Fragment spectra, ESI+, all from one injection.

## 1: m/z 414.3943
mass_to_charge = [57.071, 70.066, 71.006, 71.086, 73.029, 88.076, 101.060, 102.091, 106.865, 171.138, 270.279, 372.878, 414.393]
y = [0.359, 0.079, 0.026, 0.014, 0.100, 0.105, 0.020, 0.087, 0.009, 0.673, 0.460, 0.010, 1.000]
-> Best ion formula, uncertain: C25H52NO3+. RT = 7.3 min.
Peak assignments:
  57.071 C4H9+
  70.066 C4H8N+
  73.029 C3H5O2+
  88.076 C4H10NO+
  102.091 C5H12NO+
  171.138 C10H19O2+
  270.279 C17H36NO+
  414.393 precursor

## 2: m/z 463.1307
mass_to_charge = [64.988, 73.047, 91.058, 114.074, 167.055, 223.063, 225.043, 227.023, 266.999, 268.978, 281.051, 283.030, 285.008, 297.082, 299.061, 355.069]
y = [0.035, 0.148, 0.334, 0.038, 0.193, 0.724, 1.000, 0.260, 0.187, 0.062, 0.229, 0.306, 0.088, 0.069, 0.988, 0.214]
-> [M+H-2H2O]+ of C23H25F3N2O5S; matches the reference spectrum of CC1CN(c2ccc(OC(F)(F)F)cc2)CC(C)N1S(=O)(=O)c1cccc2c1CC(C(=O)O)C2. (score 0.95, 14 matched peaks). RT = 7.7 min.
Peak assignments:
  91.058 C4H11S+
  223.063 C14H9NO2+•
  283.030 C15H9NO3S+•
  297.082 C20H10FN2+
  299.061 C16H13NO3S+•
  355.069 C19H10F3N2O2+

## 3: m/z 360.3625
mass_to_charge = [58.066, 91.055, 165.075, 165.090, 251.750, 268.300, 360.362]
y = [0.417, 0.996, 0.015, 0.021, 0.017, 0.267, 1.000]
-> Composition C25H46N+; not identified further. RT = 7.7 min.
Peak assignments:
  58.066 C3H8N+
  91.055 C7H7+
  268.300 C18H38N+
  360.362 precursor

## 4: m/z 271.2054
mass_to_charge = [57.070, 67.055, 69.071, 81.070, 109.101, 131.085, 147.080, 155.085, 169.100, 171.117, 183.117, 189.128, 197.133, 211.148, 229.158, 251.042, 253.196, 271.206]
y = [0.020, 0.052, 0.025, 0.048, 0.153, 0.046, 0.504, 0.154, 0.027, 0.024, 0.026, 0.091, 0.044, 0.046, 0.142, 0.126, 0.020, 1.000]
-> C19H27O+; most likely C19H26O as [M+H]+. No structure assigned. RT = 7.7 min.
Peak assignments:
  67.055 C5H7+
  69.071 C5H9+
  81.070 C6H9+
  109.101 C8H13+
  131.085 C10H11+
  147.080 C10H11O+
  155.085 C12H11+
  171.117 C13H15+
  183.117 C14H15+
  189.128 C13H17O+
  197.133 C15H17+
  211.148 C16H19+
  253.196 C19H25+
  271.206 precursor
Possible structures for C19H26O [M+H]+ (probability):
  18% CC(C)c1ccc2c(c1)C(=O)CC1C(C)CCCC21C (in silico)
  5% 1,1,4a-trimethyl-7-propan-2-yl-3,4-dihydro-2H-fluoren-9-ol, CC(C)c1ccc2c(c1)C(O)=C1C(C)(C)CCCC12C
  77% something else

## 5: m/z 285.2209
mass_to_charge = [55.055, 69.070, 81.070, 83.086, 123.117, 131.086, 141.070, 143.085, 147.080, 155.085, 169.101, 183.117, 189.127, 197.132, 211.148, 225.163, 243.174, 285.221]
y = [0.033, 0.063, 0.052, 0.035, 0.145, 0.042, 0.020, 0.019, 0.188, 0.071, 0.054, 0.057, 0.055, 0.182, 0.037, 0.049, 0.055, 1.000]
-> C20H29O+; most likely C20H28O as [M+H]+. No structure assigned. RT = 7.9 min.
Peak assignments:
  55.055 C4H7+
  69.070 C5H9+
  81.070 C6H9+
  83.086 C6H11+
  123.117 C9H15+
  131.086 C10H11+
  141.070 C11H9+
  143.085 C11H11+
  147.080 C10H11O+
  155.085 C12H11+
  169.101 C13H13+
  183.117 C14H15+
  189.127 C13H17O+
  197.132 C15H17+
  225.163 C17H21+
  243.174 C17H23O+
  285.221 precursor
Possible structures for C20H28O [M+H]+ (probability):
  49% 7-Dehydroabietanone, CC(C)c1ccc2c(c1)C(=O)CC1C(C)(C)CCCC21C
  51% something else

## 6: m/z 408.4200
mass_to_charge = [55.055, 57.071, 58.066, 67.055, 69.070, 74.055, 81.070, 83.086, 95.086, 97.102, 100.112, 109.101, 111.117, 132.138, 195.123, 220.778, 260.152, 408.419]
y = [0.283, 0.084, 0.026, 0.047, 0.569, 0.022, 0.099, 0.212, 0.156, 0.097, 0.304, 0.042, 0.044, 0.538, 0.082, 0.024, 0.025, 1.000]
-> Best ion formula, uncertain: C27H54NO+. RT = 8.0 min.
Peak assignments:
  55.055 C4H7+
  57.071 C4H9+
  58.066 C3H8N+
  67.055 C5H7+
  69.070 C5H9+
  81.070 C6H9+
  83.086 C6H11+
  95.086 C7H11+
  97.102 C7H13+
  100.112 C6H14N+
  109.101 C8H13+
  111.117 C8H15+
  132.138 C7H18NO+
  408.419 precursor

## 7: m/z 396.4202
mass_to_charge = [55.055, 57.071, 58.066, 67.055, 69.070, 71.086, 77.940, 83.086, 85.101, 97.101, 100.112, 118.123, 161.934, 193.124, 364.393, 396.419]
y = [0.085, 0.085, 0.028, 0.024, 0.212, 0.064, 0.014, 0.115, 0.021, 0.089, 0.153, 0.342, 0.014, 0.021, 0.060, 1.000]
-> Composition C26H54NO+; not identified further. RT = 8.0 min.
Peak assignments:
  55.055 C4H7+
  57.071 C4H9+
  58.066 C3H8N+
  67.055 C5H7+
  69.070 C5H9+
  71.086 C5H11+
  83.086 C6H11+
  85.101 C6H13+
  97.101 C7H13+
  100.112 C6H14N+
  118.123 C6H16NO+
  396.419 precursor

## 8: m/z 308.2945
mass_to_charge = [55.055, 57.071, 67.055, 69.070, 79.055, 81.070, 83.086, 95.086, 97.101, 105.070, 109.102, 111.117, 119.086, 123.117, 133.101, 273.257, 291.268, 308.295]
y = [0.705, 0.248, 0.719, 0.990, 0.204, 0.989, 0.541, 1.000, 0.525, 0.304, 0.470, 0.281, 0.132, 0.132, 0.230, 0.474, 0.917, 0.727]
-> Composition C20H38NO+; not identified further. RT = 8.1 min.
Peak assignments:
  55.055 C4H7+
  57.071 C4H9+
  67.055 C5H7+
  69.070 C5H9+
  79.055 C6H7+
  81.070 C6H9+
  83.086 C6H11+
  95.086 C7H11+
  97.101 C7H13+
  105.070 C8H9+
  109.102 C8H13+
  111.117 C8H15+
  119.086 C9H11+
  123.117 C9H15+
  133.101 C10H13+
  308.295 precursor

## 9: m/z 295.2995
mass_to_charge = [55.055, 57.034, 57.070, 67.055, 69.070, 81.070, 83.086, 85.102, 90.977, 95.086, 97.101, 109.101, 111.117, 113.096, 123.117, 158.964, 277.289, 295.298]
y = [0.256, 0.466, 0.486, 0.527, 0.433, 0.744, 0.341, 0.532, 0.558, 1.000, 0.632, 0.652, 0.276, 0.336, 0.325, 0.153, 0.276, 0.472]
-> Composition C20H39O+; not identified further. RT = 8.2 min.
Peak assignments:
  55.055 C4H7+
  57.034 C3H5O+
  57.070 C4H9+
  67.055 C5H7+
  69.070 C5H9+
  81.070 C6H9+
  83.086 C6H11+
  85.102 C6H13+
  95.086 C7H11+
  97.101 C7H13+
  109.101 C8H13+
  111.117 C8H15+
  113.096 C7H13O+
  123.117 C9H15+
  277.289 C20H37+
  295.298 precursor

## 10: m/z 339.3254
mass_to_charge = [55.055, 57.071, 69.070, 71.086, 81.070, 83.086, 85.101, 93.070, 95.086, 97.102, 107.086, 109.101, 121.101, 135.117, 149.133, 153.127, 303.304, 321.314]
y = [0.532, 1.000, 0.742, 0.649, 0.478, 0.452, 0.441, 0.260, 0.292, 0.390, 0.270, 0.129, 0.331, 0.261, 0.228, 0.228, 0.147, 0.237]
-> Composition C22H43O2+; not identified further. RT = 8.3 min.
Peak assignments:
  55.055 C4H7+
  57.071 C4H9+
  69.070 C5H9+
  71.086 C5H11+
  81.070 C6H9+
  83.086 C6H11+
  85.101 C6H13+
  93.070 C7H9+
  95.086 C7H11+
  97.102 C7H13+
  107.086 C8H11+
  109.101 C8H13+
  121.101 C9H13+
  135.117 C10H15+
  149.133 C11H17+
  153.127 C10H17O+
  321.314 C22H41O+

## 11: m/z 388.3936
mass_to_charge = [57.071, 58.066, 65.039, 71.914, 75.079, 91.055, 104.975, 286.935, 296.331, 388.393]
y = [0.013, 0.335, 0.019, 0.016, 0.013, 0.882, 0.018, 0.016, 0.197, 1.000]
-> Composition C27H50N+; not identified further. RT = 8.4 min.
Peak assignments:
  58.066 C3H8N+
  91.055 C7H7+
  296.331 C20H42N+
  388.393 precursor

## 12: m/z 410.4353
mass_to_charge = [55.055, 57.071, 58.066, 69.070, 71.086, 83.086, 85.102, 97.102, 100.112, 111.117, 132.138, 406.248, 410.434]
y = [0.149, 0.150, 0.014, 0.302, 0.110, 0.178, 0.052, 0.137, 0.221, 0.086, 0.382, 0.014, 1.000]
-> C27H56NO+; most likely C27H55NO as [M+H]+. No structure assigned. RT = 8.5 min.
Peak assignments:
  55.055 C4H7+
  57.071 C4H9+
  69.070 C5H9+
  71.086 C5H11+
  83.086 C6H11+
  85.102 C6H13+
  97.102 C7H13+
  100.112 C6H14N+
  111.117 C8H15+
  132.138 C7H18NO+
  410.434 precursor

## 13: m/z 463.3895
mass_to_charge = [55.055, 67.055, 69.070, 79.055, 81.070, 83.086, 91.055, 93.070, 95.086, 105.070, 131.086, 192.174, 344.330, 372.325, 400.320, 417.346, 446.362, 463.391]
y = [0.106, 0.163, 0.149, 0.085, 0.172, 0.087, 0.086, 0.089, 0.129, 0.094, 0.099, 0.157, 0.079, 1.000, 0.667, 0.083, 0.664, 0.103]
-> Composition C28H51N2O3+; not identified further. RT = 8.5 min.
Peak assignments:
  55.055 C4H7+
  67.055 C5H7+
  69.070 C5H9+
  79.055 C6H7+
  81.070 C6H9+
  83.086 C6H11+
  91.055 C7H7+
  93.070 C7H9+
  95.086 C7H11+
  105.070 C8H9+
  131.086 C10H11+
  192.174 C13H22N+
  372.325 C25H42NO+
  400.320 C26H42NO2+
  446.362 C28H48NO3+
  463.391 precursor

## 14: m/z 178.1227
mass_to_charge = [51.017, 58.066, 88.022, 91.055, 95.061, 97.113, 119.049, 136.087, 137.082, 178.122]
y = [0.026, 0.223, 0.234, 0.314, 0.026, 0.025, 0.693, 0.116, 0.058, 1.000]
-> Composition C11H16NO+; not identified further. RT = 8.6 min.
Peak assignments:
  58.066 C3H8N+
  91.055 C7H7+
  119.049 C8H7O+
  178.122 precursor
Possible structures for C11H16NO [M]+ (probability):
  31% trimethyl(phenacyl)azanium, C[N+](C)(C)CC(=O)c1ccccc1
  7% (4-formylphenyl)methyl-trimethylazanium, C[N+](C)(C)Cc1ccc(C=O)cc1
  4% trimethyl-(2-oxo-1-phenylethyl)azanium, C[N+](C)(C)C(C=O)c1ccccc1
  58% something else

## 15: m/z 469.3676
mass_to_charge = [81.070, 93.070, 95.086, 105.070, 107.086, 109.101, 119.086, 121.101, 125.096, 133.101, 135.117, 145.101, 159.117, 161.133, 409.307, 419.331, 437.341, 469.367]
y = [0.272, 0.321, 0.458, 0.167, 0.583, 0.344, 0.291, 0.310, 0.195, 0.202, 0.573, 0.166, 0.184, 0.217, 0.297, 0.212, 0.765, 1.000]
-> Composition C31H49O3+; not identified further. RT = 8.7 min.
Peak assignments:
  81.070 C6H9+
  93.070 C7H9+
  95.086 C7H11+
  105.070 C8H9+
  107.086 C8H11+
  109.101 C8H13+
  119.086 C9H11+
  121.101 C9H13+
  125.096 C8H13O+
  133.101 C10H13+
  135.117 C10H15+
  145.101 C11H13+
  159.117 C12H15+
  161.133 C12H17+
  419.331 C30H43O+
  437.341 C30H45O2+
  469.367 precursor

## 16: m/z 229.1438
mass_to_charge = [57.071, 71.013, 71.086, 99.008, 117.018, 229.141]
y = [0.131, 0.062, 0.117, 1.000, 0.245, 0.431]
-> Composition C12H21O4+; not identified further. May be an in-source fragment. RT = 8.7 min.
Peak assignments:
  57.071 C4H9+
  71.013 C3H3O2+
  71.086 C5H11+
  99.008 C4H3O3+
  117.018 C4H5O4+

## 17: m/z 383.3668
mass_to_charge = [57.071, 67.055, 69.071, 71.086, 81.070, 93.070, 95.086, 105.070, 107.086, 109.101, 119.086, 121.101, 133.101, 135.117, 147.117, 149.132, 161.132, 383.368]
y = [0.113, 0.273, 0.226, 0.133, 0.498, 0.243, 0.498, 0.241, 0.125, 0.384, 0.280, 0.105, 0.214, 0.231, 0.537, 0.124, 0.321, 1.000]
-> Composition C28H47+; not identified further. RT = 8.8 min.
Peak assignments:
  57.071 C4H9+
  67.055 C5H7+
  69.071 C5H9+
  71.086 C5H11+
  81.070 C6H9+
  93.070 C7H9+
  95.086 C7H11+
  105.070 C8H9+
  107.086 C8H11+
  109.101 C8H13+
  119.086 C9H11+
  121.101 C9H13+
  133.101 C10H13+
  135.117 C10H15+
  147.117 C11H15+
  149.132 C11H17+
  161.132 C12H17+
  383.368 precursor
Possible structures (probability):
  26% Campesterol, CC(C)C(C)CCC(C)C1CCC2C3CC=C4CC(O)CCC4(C)C3CCC12C as [M+H-H2O]+
  4% 6alpha-hydroxycampestanol, CC(C)C(C)CCC(C)C1CCC2C3CC(O)C4CC(O)CCC4(C)C3CCC12C as [M+H-2H2O]+
  70% something else

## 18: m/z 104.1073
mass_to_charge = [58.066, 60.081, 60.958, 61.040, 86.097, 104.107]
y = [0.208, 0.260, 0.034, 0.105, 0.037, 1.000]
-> Composition C5H14NO+; not identified further. RT = 9.0 min.
Peak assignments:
  58.066 C3H8N+
  60.081 C3H10N+
  86.097 C5H12N+
  104.107 precursor

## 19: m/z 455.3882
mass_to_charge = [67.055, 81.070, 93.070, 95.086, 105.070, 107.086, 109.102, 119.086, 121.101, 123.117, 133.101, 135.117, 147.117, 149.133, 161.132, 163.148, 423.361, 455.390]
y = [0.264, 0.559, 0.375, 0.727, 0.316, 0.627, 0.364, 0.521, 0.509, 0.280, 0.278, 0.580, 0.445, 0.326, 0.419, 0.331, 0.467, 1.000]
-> Composition C31H51O2+; not identified further. RT = 9.0 min.
Peak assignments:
  67.055 C5H7+
  81.070 C6H9+
  93.070 C7H9+
  95.086 C7H11+
  105.070 C8H9+
  107.086 C8H11+
  109.102 C8H13+
  119.086 C9H11+
  121.101 C9H13+
  123.117 C9H15+
  133.101 C10H13+
  135.117 C10H15+
  147.117 C11H15+
  149.133 C11H17+
  161.132 C12H17+
  163.148 C12H19+
  423.361 C30H47O+
  455.390 precursor

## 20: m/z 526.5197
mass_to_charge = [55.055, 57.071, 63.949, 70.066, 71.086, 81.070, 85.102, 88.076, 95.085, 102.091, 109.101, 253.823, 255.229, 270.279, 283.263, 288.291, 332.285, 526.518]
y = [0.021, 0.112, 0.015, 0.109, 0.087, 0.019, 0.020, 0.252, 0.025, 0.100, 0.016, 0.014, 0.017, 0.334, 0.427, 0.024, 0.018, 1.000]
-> Composition C33H68NO3+; not identified further. RT = 9.1 min.
Peak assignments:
  55.055 C4H7+
  57.071 C4H9+
  71.086 C5H11+
  81.070 C6H9+
  85.102 C6H13+
  95.085 C7H11+
  270.279 C17H36NO+
  283.263 C18H35O2+
  288.291 C17H38NO2+
  526.518 precursor

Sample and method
Mass spectrometer: Q Exactive Plus
Study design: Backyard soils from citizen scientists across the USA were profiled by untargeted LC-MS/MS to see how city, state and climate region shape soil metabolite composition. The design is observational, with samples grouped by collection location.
Sample metadata: material: backyard soil; method: C18 reverse phase, positive mode, Q Exactive Plus; extract: methanol/dichloromethane/ethyl acetate/acetonitrile 1:1:1:1; setting: city: Blue Springs; state: MO
Dataset: Universtiy of Oklahoma USA soils 2019
